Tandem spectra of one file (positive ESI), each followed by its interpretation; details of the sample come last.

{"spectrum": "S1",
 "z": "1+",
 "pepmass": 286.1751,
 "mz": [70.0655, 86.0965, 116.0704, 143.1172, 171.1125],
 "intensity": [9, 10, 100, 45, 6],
 "ion": ["C4H8N+", "C5H12N+", "C5H10NO2+", "C7H15N2O+", "C8H15N2O2+"]}
Interpretation: Likely formula C13H23N3O4 ([M+H]+, ion C13H24N3O4+). Class: Carboxylic acids and derivatives. (p = 0.98). It comes off at 547 s.
Candidates for C13H23N3O4 [M+H]+, with the chance of each: Gly-Leu-Pro, CC(C)CC(NC(=O)CN)C(=O)N1CCCC1C(=O)O (14%); Ala-Val-Pro, CC(N)C(=O)NC(C(=O)N1CCCC1C(=O)O)C(C)C (9%); Gly-Ile-Pro, CCC(C)C(NC(=O)CN)C(=O)N1CCCC1C(=O)O (6%); CC(C)CC(N)C(=O)NCC(=O)N1CCCC1C(=O)O (6%); Val-Ala-Pro, CC(NC(=O)C(N)C(C)C)C(=O)N1CCCC1C(=O)O (3%); not listed (62%)

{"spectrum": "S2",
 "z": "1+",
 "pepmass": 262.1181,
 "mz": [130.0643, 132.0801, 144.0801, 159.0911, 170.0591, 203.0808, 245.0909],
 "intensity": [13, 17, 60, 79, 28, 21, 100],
 "ion": ["C9H8N+ indolylmethyl (quinolinium)", "C9H10N+ (piece *Cc1c[nH]c2ccccc12)", "C10H10N+", "C10H11N2+ tryptophan immonium", "C11H8NO+ (C2H8N2O2 lost)", "C11H11N2O2+ (C2H5NO lost)", "C13H13N2O3+ (NH3 lost)"]}
Interpretation: [M+H]+ of Trp-gly (C13H15N3O3); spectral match. c1ccc2[nH]cc(CC(N)C(=O)NCC(=O)O)c2c1. Belongs to Carboxylic acids and derivatives. It comes off at 528 s.

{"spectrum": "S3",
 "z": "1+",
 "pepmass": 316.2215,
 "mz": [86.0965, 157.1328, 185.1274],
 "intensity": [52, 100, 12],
 "ion": ["C5H12N+", "C8H17N2O+", "C9H17N2O2+"]}
Interpretation: Likely formula C15H29N3O4 ([M+H]+, ion C15H30N3O4+). (p = 0.99). It comes off at 599 s.
Candidates for C15H29N3O4 [M+H]+, with the chance of each: Ala-Ile-Ile, CCC(C)C(NC(=O)C(NC(=O)C(C)N)C(C)CC)C(=O)O (8%); Ala-Ile-Leu, CCC(C)C(NC(=O)C(C)N)C(=O)NC(CC(C)C)C(=O)O (6%); Ala-Leu-Ile, CCC(C)C(NC(=O)C(CC(C)C)NC(=O)C(C)N)C(=O)O (5%); Ala-Leu-Leu, CC(C)CC(NC(=O)C(CC(C)C)NC(=O)C(C)N)C(=O)O (3%); not listed (78%)

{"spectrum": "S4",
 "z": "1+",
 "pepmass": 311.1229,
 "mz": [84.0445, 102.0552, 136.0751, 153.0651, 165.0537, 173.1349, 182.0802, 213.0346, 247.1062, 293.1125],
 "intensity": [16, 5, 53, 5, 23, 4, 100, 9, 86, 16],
 "ion": ["C4H6NO+", "C4H8NO2+ (piece *C(N)CCC(=O)O)", "C8H10NO+ tyrosine immonium", "C7H9N2O2+", "C9H9O3+ (piece *C(Cc1ccc(O)cc1)C(=O)O)", "", "C9H12NO3+", "", "", "C14H17N2O5+ (H2O lost)"]}
Interpretation: Level 2: alpha-Glutamyl-Tyrosine | C14H18N2O6 | [M+H]+ | NC(CCC(=O)O)C(O)=NC(Cc1ccc(O)cc1)C(=O)O. Class: Organic acids and derivatives > Carboxylic acids and derivatives. It comes off at 171 s.

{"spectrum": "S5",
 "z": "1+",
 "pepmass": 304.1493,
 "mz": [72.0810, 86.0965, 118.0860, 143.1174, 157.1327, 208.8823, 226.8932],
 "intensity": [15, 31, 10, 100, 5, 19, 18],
 "ion": ["C4H10N+", "C5H12N+", "C5H12NO2+", "C7H15N2O+", "C8H17N2O+", "", ""]}
Interpretation: Likely formula C12H21N3O6 ([M+H]+, ion C12H22N3O6+). (p = 0.90). It comes off at 157 s.
Candidates for C12H21N3O6 [M+H]+, with the chance of each: Gly-Ile-Asp, CCC(C)C(NC(=O)CN)C(=O)NC(CC(=O)O)C(=O)O (25%); Gly-Leu-Asp, CC(C)CC(NC(=O)CN)C(=O)NC(CC(=O)O)C(=O)O (8%); not listed (67%)

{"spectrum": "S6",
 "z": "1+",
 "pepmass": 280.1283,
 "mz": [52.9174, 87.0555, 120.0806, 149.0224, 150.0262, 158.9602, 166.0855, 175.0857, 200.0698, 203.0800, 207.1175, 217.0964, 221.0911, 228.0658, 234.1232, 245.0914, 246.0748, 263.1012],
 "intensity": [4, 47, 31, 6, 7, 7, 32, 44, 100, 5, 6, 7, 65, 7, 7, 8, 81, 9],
 "ion": ["", "C3H7N2O+", "C8H10N+ phenylalanine immonium", "C8H5O3+", "", "", "C9H12NO2+ (piece *NC(Cc1ccccc1)C(=O)O)", "C10H11N2O+", "C12H10NO2+ (CH8N2O2 lost)", "", "", "C12H13N2O2+ (CH5NO2 lost)", "C11H13N2O3+ (piece *C(N)C(=O)NC(Cc1ccccc1)C(=O)O)", "", "C12H16N3O2+ (CH2O2 lost)", "C13H13N2O3+ (H2O + NH3 lost)", "", "C13H15N2O4+ (NH3 lost)"]}
Interpretation: Neutral formula C13H17N3O4 ([M+H]+); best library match asparaginyl-phenylalanine, SMILES NC(=O)CC(N)C(=O)NC(Cc1ccccc1)C(=O)O. Class: Carboxylic acids and derivatives. It comes off at 367 s.

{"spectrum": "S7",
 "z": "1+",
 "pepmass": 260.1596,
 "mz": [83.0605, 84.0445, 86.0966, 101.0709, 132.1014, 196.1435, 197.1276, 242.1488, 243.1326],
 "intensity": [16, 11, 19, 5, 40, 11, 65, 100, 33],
 "ion": ["C4H7N2+", "C4H6NO+", "C5H12N+", "C4H9N2O+", "C6H14NO2+", "C10H18N3O+ (CH2O2 + H2O lost)", "C10H17N2O2+ (CH5NO2 lost)", "C11H20N3O3+ (H2O lost)", "C11H19N2O4+ (NH3 lost)"]}
Interpretation: Likely formula C11H21N3O4 ([M+H]+, ion C11H22N3O4+). Class: Carboxylic acids and derivatives. (p = 0.98). It comes off at 208 s.
Candidates for C11H21N3O4 [M+H]+, with the chance of each: Gln-Ile, CCC(C)C(NC(=O)C(N)CCC(N)=O)C(=O)O (10%); Gln-Leu, CC(C)CC(NC(=O)C(N)CCC(N)=O)C(=O)O (6%); not listed (84%)

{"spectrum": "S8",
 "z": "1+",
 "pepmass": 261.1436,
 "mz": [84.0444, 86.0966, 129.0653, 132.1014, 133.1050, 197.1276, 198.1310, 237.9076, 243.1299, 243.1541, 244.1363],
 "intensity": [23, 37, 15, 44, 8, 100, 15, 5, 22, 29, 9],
 "ion": ["C4H6NO+", "C5H12N+", "C5H9N2O2+", "C6H14NO2+", "", "C10H17N2O2+ (CH2O2 + H2O lost)", "", "", "", "", ""]}
Interpretation: Likely formula C11H20N2O5 ([M+H]+, ion C11H21N2O5+). Class: Carboxylic acids and derivatives. (p = 0.97). It comes off at 211 s.
Candidates for C11H20N2O5 [M+H]+, with the chance of each: glutamylisoleucine, CCC(C)C(NC(=O)C(N)CCC(=O)O)C(=O)O (43%); Glu-Leu, CC(C)CC(NC(=O)C(N)CCC(=O)O)C(=O)O (3%); gamma-Glu-Ile, CCC(C)C(NC(=O)CCC(N)C(=O)O)C(=O)O (3%); not listed (51%)

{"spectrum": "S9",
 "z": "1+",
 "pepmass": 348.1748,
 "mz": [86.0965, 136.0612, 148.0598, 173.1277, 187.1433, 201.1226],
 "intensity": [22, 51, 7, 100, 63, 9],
 "ion": ["C5H12N+", "C4H10NO4+", "C5H10NO4+", "C8H17N2O2+", "C9H19N2O2+", "C9H17N2O3+"]}
Interpretation: Likely formula C14H25N3O7 ([M+H]+, ion C14H26N3O7+). (p = 0.99). It comes off at 155 s.
Candidates for C14H25N3O7 [M+H]+, with the chance of each: Ser-Leu-Glu, CC(C)CC(NC(=O)C(N)CO)C(=O)NC(CCC(=O)O)C(=O)O (6%); Ser-Ile-Glu, CCC(C)C(NC(=O)C(N)CO)C(=O)NC(CCC(=O)O)C(=O)O (5%); not listed (89%)

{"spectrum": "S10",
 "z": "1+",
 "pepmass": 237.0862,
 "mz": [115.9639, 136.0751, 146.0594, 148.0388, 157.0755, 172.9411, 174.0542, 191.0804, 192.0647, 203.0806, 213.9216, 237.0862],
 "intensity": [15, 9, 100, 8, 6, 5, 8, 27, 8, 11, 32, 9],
 "ion": ["", "C8H10NO+", "C9H8NO+ (C2H5NO3 lost)", "C8H6NO2+ (C3H7NO2 lost)", "C10H9N2+ (CH4O4 lost)", "", "C10H8NO2+ (CH5NO2 lost)", "C10H11N2O2+ (CH2O2 lost)", "C10H10NO3+ (CH3NO lost)", "", "", "C11H13N2O4+ precursor"]}
Interpretation: Likely formula C11H12N2O4 ([M+H]+, ion C11H13N2O4+). (p = 0.93). It comes off at 440 s.
Candidates for C11H12N2O4 [M+H]+, with the chance of each: Formylkynurenine, NC(CC(=O)c1ccccc1NC=O)C(=O)O (35%); 3-(3-hydroxy-2-oxo-2,3-dihydro-1H-indol-3-yl)-alanine, NC(CC1(O)C(=O)Nc2ccccc21)C(=O)O (11%); O=C(O)C1CC2(O)c3ccccc3NC2(O)N1 (7%); 4-(2-aminophenyl)-2-formamido-4-oxobutanoic acid, Nc1ccccc1C(=O)CC(NC=O)C(=O)O (6%); 2-amino-3-(3,4-dihydroxyindol-3-yl)propanoic acid, NC(CC1(O)C=Nc2cccc(O)c21)C(=O)O (6%); not listed (35%)

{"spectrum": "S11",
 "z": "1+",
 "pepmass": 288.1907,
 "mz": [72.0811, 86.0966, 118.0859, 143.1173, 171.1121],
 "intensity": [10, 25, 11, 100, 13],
 "ion": ["C4H10N+", "C5H12N+", "C5H12NO2+", "C7H15N2O+", "C8H15N2O2+"]}
Interpretation: Likely formula C13H25N3O4 ([M+H]+, ion C13H26N3O4+). (p = 0.99). It comes off at 561 s.
Candidates for C13H25N3O4 [M+H]+, with the chance of each: Gly-Ile-Val, CCC(C)C(NC(=O)CN)C(=O)NC(C(=O)O)C(C)C (23%); Gly-Leu-Val, CC(C)CC(NC(=O)CN)C(=O)NC(C(=O)O)C(C)C (7%); not listed (70%)

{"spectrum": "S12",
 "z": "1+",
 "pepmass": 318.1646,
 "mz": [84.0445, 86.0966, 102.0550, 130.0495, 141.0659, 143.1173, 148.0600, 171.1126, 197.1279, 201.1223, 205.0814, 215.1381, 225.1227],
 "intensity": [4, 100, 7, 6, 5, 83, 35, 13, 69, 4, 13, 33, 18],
 "ion": ["C4H6NO+", "C5H12N+", "C4H8NO2+", "C5H8NO3+", "C6H9N2O2+", "C7H15N2O+", "C5H10NO4+", "C8H15N2O2+", "C10H17N2O2+", "C9H17N2O3+", "C7H13N2O5+", "C10H19N2O3+", "C11H17N2O3+ (C2H7NO3 lost)"]}
Interpretation: Likely formula C13H23N3O6 ([M+H]+, ion C13H24N3O6+). (p = 0.94). It comes off at 197 s.

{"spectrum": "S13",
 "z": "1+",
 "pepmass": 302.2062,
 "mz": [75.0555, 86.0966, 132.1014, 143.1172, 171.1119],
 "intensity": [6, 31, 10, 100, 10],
 "ion": ["C2H7N2O+", "C5H12N+", "C6H14NO2+", "C7H15N2O+", "C8H15N2O2+"]}
Interpretation: Likely formula C14H27N3O4 ([M+H]+, ion C14H28N3O4+). (p = 0.99). It comes off at 601 s.
Candidates for C14H27N3O4 [M+H]+, with the chance of each: Gly-Ile-Ile, CCC(C)C(NC(=O)C(NC(=O)CN)C(C)CC)C(=O)O (17%); Gly-Leu-Ile, CCC(C)C(NC(=O)C(CC(C)C)NC(=O)CN)C(=O)O (5%); Gly-Ile-Leu, CCC(C)C(NC(=O)CN)C(=O)NC(CC(C)C)C(=O)O (4%); not listed (74%)

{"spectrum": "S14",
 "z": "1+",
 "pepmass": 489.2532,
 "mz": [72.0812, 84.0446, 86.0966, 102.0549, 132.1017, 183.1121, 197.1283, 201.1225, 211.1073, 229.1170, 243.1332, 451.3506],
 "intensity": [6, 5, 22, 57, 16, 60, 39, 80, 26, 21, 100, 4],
 "ion": ["C4H10N+", "C4H6NO+", "C5H12N+", "C4H8NO2+", "C6H14NO2+", "C9H15N2O2+", "C10H17N2O2+", "C9H17N2O3+", "C10H15N2O3+", "C10H17N2O4+", "C11H19N2O4+", ""]}
Interpretation: Likely formula C21H36N4O9 ([M+H]+, ion C21H37N4O9+). (p = 0.98). It comes off at 592 s.

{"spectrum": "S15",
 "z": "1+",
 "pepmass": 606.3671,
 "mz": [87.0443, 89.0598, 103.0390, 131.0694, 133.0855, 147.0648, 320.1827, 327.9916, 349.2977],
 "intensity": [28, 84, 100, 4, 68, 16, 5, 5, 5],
 "ion": ["C4H7O2+", "C4H9O2+", "C4H7O3+", "C6H11O3+", "C6H13O3+", "C6H11O4+", "", "", ""]}
Interpretation: Likely formula C26H52O14 ([M+NH4]+, ion C26H56NO14+). (p = 0.97). It comes off at 624 s.
Candidates for C26H52O14 [M+NH4]+, with the chance of each: CCOC(=O)COCCOCCOCCOCCOCCOCCOCCOCCOCCOCCOCCO (in silico) (11%); COC(=O)CCOCCOCCOCCOCCOCCOCCOCCOCCOCCOCCOCCO (6%); not listed (83%)

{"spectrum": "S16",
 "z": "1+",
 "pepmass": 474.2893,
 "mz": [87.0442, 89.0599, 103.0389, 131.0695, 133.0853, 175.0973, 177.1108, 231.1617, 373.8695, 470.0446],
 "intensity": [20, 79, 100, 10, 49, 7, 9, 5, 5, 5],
 "ion": ["C4H7O2+", "C4H9O2+", "C4H7O3+", "C6H11O3+", "C6H13O3+", "", "", "", "", ""]}
Interpretation: Likely formula C20H40O11 ([M+NH4]+, ion C20H44NO11+). (p = 0.95). It comes off at 590 s.
Candidates for C20H40O11 [M+NH4]+, with the chance of each: CCOC(=O)COCCOCCOCCOCCOCCOCCOCCOCCO (in silico) (19%); not listed (81%)

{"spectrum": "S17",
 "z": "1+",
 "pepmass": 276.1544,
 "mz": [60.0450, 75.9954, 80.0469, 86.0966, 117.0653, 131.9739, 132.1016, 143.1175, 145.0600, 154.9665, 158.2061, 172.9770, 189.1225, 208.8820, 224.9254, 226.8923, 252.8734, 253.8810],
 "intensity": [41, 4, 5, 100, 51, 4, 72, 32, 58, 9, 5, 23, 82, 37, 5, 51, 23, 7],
 "ion": ["C2H6NO+", "", "", "C5H12N+", "C4H9N2O2+", "", "C6H14NO2+", "C7H15N2O+", "C5H9N2O3+", "", "", "", "C8H17N2O3+ (C3H5NO2 lost)", "", "", "", "", ""]}
Interpretation: Likely formula C11H21N3O5 ([M+H]+, ion C11H22N3O5+). Class: Carboxylic acids and derivatives. (p = 0.96). It comes off at 289 s.
Candidates for C11H21N3O5 [M+H]+, with the chance of each: Ser-Gly-Leu, CC(C)CC(NC(=O)CNC(=O)C(N)CO)C(=O)O (17%); Ser-Gly-Ile, CCC(C)C(NC(=O)CNC(=O)C(N)CO)C(=O)O (5%); not listed (78%)

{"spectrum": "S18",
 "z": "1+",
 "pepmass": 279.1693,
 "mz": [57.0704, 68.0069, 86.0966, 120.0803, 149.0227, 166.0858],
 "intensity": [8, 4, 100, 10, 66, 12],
 "ion": ["C4H9+", "", "C5H12N+", "C8H10N+", "C8H5O3+", "C9H12NO2+"]}
Interpretation: Likely formula C15H22N2O3 ([M+H]+, ion C15H23N2O3+). Class: Carboxylic acids and derivatives. (p = 0.99). It comes off at 619 s.
Candidates for C15H22N2O3 [M+H]+, with the chance of each: H-Ile-Phe, CCC(C)C(N)C(=O)NC(Cc1ccccc1)C(=O)O (17%); H-Leu-Phe-OH, CC(C)CC(N)C(=O)NC(Cc1ccccc1)C(=O)O (6%); not listed (77%)

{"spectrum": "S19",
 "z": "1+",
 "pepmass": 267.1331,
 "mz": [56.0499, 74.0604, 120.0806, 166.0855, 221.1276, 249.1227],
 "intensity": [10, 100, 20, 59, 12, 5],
 "ion": ["C3H6N+", "C3H8NO+", "C8H10N+ phenylalanine immonium", "C9H12NO2+ (piece *NC(Cc1ccccc1)C(=O)O)", "C12H17N2O2+ (CH2O2 lost)", "C13H17N2O3+ (H2O lost)"]}
Interpretation: Putatively H-Thr-Phe-OH (C13H18N2O4, [M+H]+): OC(C)C(N)C(=O)NC(Cc1ccccc1)C(=O)O. (Carboxylic acids and derivatives). It comes off at 426 s.

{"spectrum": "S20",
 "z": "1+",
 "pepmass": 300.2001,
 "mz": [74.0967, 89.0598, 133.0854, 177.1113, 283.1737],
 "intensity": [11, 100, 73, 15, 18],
 "ion": ["", "C4H9O2+ (piece *CCOCCO)", "C6H13O3+ (piece *CCOCCOCCO)", "", "C12H27O7+ (NH3 lost)"]}
Interpretation: [M+NH4]+ of C12H26O7: Hexaethylene glycol, OCCOCCOCCOCCOCCOCCO. Class: Organooxygen compounds. (p = 0.93). It comes off at 535 s.
Candidates for C12H26O7 [M+NH4]+, with the chance of each: Hexaethylene glycol, OCCOCCOCCOCCOCCOCCO (93%); not listed (7%)

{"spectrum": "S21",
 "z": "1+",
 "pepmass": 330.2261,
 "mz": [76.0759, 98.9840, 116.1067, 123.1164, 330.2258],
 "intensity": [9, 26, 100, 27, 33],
 "ion": ["C3H10NO+", "", "C6H14NO+", "C9H15+", "C17H32NO5+ precursor"]}
Interpretation: Likely formula C17H31NO5 ([M+H]+, ion C17H32NO5+). Class: Fatty Acyls. (p = 0.94). It comes off at 607 s.
Candidates for C17H31NO5 [M+H]+, with the chance of each: COCCN1C(C)(C)CC(OC(=O)CCCC(=O)O)CC1(C)C (in silico) (9%); COCCN1C(C)(C)CC(OC(=O)CCC(=O)OC)CC1(C)C (in silico) (6%); not listed (85%)

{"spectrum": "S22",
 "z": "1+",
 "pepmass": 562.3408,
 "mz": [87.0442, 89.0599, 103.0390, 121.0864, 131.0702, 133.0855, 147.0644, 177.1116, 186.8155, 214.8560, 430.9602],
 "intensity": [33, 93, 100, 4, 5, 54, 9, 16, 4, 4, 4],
 "ion": ["C4H7O2+", "C4H9O2+", "C4H7O3+", "C5H13O3+", "C6H11O3+", "C6H13O3+", "C6H11O4+", "C8H17O4+", "", "", ""]}
Interpretation: Likely formula C24H48O13 ([M+NH4]+, ion C24H52NO13+). Class: Carboxylic acids and derivatives. (p = 0.98). It comes off at 615 s.
Candidates for C24H48O13 [M+NH4]+, with the chance of each: CCOC(=O)COCCOCCOCCOCCOCCOCCOCCOCCOCCOCCO (in silico) (19%); COC(=O)CCOCCOCCOCCOCCOCCOCCOCCOCCOCCOCCO (3%); not listed (78%)

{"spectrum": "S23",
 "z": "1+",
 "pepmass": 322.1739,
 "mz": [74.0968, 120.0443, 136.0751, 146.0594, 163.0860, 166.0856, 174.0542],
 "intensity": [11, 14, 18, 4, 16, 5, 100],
 "ion": ["C4H12N+", "C7H6NO+", "C8H10NO+", "C9H8NO+", "C9H11N2O+", "C9H12NO2+", "C10H8NO2+"]}
Interpretation: Likely formula C16H23N3O4 ([M+H]+, ion C16H24N3O4+). Class: Carboxylic acids and derivatives. (p = 1.00). It comes off at 632 s.
Candidates for C16H23N3O4 [M+H]+, with the chance of each: CC(C)CC(NC(=O)C(N)CC(=O)c1ccccc1N)C(=O)O (in silico) (10%); CCC(C)C(NC(=O)C(N)CC(=O)c1ccccc1N)C(=O)O (in silico) (8%); not listed (82%)

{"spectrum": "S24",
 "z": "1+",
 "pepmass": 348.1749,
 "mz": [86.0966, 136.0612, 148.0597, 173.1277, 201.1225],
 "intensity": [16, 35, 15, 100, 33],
 "ion": ["C5H12N+", "", "C5H10NO4+", "C8H17N2O2+", "C9H17N2O3+"]}
Interpretation: Likely formula C14H25N3O7 ([M+H]+, ion C14H26N3O7+). (p = 0.99). It comes off at 182 s.
Candidates for C14H25N3O7 [M+H]+, with the chance of each: Ser-Leu-Glu, CC(C)CC(NC(=O)C(N)CO)C(=O)NC(CCC(=O)O)C(=O)O (6%); Ser-Ile-Glu, CCC(C)C(NC(=O)C(N)CO)C(=O)NC(CCC(=O)O)C(=O)O (5%); not listed (89%)

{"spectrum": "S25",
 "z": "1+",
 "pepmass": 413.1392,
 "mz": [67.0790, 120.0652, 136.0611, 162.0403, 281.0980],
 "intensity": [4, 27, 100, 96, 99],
 "ion": ["", "C4H10NO3+ (piece *NC(C(=O)O)C(C)O)", "", "", ""]}
Interpretation: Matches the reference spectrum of N6-Threonylcarbamoyladenosine. Formula C15H20N6O8, ion [M+H]+, structure CC(O)C(NC(=O)Nc1ncnc2c1ncn2C1OC(CO)C(O)C1O)C(=O)O. Compound class: Nucleosides, nucleotides, and analogues > Purine nucleosides. It comes off at 539 s.

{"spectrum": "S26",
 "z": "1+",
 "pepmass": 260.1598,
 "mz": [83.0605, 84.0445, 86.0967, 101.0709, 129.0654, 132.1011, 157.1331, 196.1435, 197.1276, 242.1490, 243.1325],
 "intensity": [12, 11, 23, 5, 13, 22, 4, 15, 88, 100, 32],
 "ion": ["C4H7N2+", "C4H6NO+", "C5H12N+", "C4H9N2O+", "C5H9N2O2+", "C6H14NO2+", "C8H17N2O+", "C10H18N3O+ (CH2O2 + H2O lost)", "C10H17N2O2+ (CH5NO2 lost)", "C11H20N3O3+ (H2O lost)", "C11H19N2O4+ (NH3 lost)"]}
Interpretation: Likely formula C11H21N3O4 ([M+H]+, ion C11H22N3O4+). Class: Carboxylic acids and derivatives. (p = 0.98). It comes off at 178 s.
Candidates for C11H21N3O4 [M+H]+, with the chance of each: Gln-Ile, CCC(C)C(NC(=O)C(N)CCC(N)=O)C(=O)O (10%); Gln-Leu, CC(C)CC(NC(=O)C(N)CCC(N)=O)C(=O)O (6%); not listed (84%)

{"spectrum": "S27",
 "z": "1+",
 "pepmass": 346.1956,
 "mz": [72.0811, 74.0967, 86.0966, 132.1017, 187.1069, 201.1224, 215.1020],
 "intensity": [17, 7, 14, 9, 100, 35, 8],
 "ion": ["C4H10N+", "C4H12N+", "C5H12N+", "C6H14NO2+", "C8H15N2O3+", "C9H17N2O3+", "C9H15N2O4+"]}
Interpretation: Likely formula C15H27N3O6 ([M+H]+, ion C15H28N3O6+). Class: Polypeptides. (p = 0.96). It comes off at 572 s.
Candidates for C15H27N3O6 [M+H]+, with the chance of each: Asp-Val-Ile, CCC(C)C(NC(=O)C(NC(=O)C(N)CC(=O)O)C(C)C)C(=O)O (4%); Asp-Val-Leu, CC(C)CC(NC(=O)C(NC(=O)C(N)CC(=O)O)C(C)C)C(=O)O (4%); Val-Asp-Ile, CCC(C)C(NC(=O)C(CC(=O)O)NC(=O)C(N)C(C)C)C(=O)O (4%); not listed (88%)

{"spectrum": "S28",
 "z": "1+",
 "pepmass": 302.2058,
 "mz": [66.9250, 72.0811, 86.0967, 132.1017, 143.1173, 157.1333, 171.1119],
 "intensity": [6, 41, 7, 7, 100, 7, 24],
 "ion": ["", "C4H10N+", "C5H12N+", "C6H14NO2+", "C7H15N2O+", "C8H17N2O+", "C8H15N2O2+"]}
Interpretation: Likely formula C14H27N3O4 ([M+H]+, ion C14H28N3O4+). (p = 0.98). It comes off at 563 s.
Candidates for C14H27N3O4 [M+H]+, with the chance of each: Ala-Val-Ile, CCC(C)C(NC(=O)C(NC(=O)C(C)N)C(C)C)C(=O)O (18%); Ala-Val-Leu, CC(C)CC(NC(=O)C(NC(=O)C(C)N)C(C)C)C(=O)O (12%); not listed (70%)

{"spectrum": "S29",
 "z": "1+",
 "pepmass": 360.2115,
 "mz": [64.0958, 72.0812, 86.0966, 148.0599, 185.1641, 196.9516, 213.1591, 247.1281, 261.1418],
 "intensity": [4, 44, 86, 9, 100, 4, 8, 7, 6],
 "ion": ["", "C4H10N+", "C5H12N+", "C5H10NO4+", "C10H21N2O+", "", "C11H21N2O2+", "C10H19N2O5+", ""]}
Interpretation: Likely formula C16H29N3O6 ([M+H]+, ion C16H30N3O6+). Class: Polypeptides. (p = 0.97). It comes off at 250 s.
Candidates for C16H29N3O6 [M+H]+, with the chance of each: Ile-Val-Glu, CCC(C)C(N)C(=O)NC(C(=O)NC(CCC(=O)O)C(=O)O)C(C)C (48%); Leu-Val-Glu, CC(C)CC(N)C(=O)NC(C(=O)NC(CCC(=O)O)C(=O)O)C(C)C (6%); Val-Ile-Glu, CCC(C)C(NC(=O)C(N)C(C)C)C(=O)NC(CCC(=O)O)C(=O)O (4%); not listed (42%)

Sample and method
Sample origin: Lutibacter oceani
Mass spectrometer: Q Exactive Plus
Preparation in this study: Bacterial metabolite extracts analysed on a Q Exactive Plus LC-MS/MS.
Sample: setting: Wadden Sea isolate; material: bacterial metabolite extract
Study: microbeMASST submission MPI Bremen
